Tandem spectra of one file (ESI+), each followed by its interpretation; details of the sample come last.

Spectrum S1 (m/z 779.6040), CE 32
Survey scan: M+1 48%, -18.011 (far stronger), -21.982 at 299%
55.0545;1,
67.0542;2,
69.0700;1,
71.0728;4,
80.0540;2,
81.0702;2,
86.0965;46 (C5H12N+),
93.0698;2,
95.0859;3,
104.1072;2,
109.1021;1,
125.0004;2,
146.9819;44 (C2H5NaO4P+),
163.0161;1,
184.0741;5,
262.2511;2,
302.7784;2,
336.3322;2,
464.3575;1,
478.3245;4,
504.3396;5,
556.5485;4,
574.5551;2,
596.5383;100 (C38H71NNaO2+),
720.5314;50 (C40H76NNaO6P+ loss of C3H9N),
779.6036;27 (C43H85N2NaO6P+ (precursor))
Call: Ion C43H85N2NaO6P+, likely [M+Na]+ of C43H85N2O6P; structure open. Observed at 1113 s.

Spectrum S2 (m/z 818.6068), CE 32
60.0810;2,
86.0965;11 (C5H12N+),
104.1070;2,
125.0001;8 (C2H6O4P+),
146.9820;1,
184.0735;100 (C5H15NO4P+),
504.3459;2,
818.6083;2 (C48H85NO7P+ (precursor))
Call: Ion C48H85NO7P+, likely [M+H]+ of C48H84NO7P; structure open. Likely class: Glycerophospholipids. Observed at 1114 s.

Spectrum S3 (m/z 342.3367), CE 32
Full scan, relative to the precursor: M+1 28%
57.0698;2,
71.0858;2,
95.0844;1,
132.9947;3,
133.9983;2,
134.9944;1,
144.9965;2,
145.8847;1,
147.0138;1,
169.0323;1,
172.9918;2,
173.0291;1,
173.9948;3,
176.9848;4,
177.9899;3,
178.9819;2,
187.0064;5,
188.0084;4,
191.0010;7,
192.0033;5,
192.9996;2,
198.0657;2,
201.0217;3,
202.0255;3,
205.0166;3,
206.0185;3,
230.0583;1,
283.2634;100 (C18H35O2+ loss of C3H9N),
283.3192;2,
302.7770;2,
338.1521;2,
340.1635;2,
342.3366;49 (C21H44NO2+ (precursor))
Call: Ion C21H44NO2+, likely [M]+ of C21H44NO2; structure open. Observed at 1114 s.
Ranked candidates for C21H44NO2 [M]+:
- hexadecanoylcholine, CCCCCCCCCCCCCCCC(=O)OCC[N+](C)(C)C 0.54
- none of these 0.46

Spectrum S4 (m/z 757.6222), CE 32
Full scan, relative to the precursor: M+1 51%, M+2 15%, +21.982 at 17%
60.0810;1,
86.0965;9 (C5H12N+),
104.1071;1,
124.9999;7 (C2H6O4P+),
184.0735;100 (C5H15NO4P+)
Call: Level 3: SM 38:2;O2 | C43H85N2O6P | [M+H]+. Only the total of carbons and double bonds is known. Observed at 1115 s.

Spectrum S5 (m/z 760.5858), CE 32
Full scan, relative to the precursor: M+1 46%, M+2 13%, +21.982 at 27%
60.0810;2,
86.0964;10 (C5H12N+),
125.0000;7 (C2H6O4P+),
184.0735;100 (C5H15NO4P+),
760.5840;1 (C42H83NO8P+ (precursor))
Call: Ion C42H83NO8P+, likely [M+H]+ of C42H82NO8P; structure open. Observed at 1116 s.

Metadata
Source: Homo sapiens
Instrument: Thermo Q Exactive HF-X Orbitrap
Material: NIST SRM 1950 blood plasma
Run type: standard
Sample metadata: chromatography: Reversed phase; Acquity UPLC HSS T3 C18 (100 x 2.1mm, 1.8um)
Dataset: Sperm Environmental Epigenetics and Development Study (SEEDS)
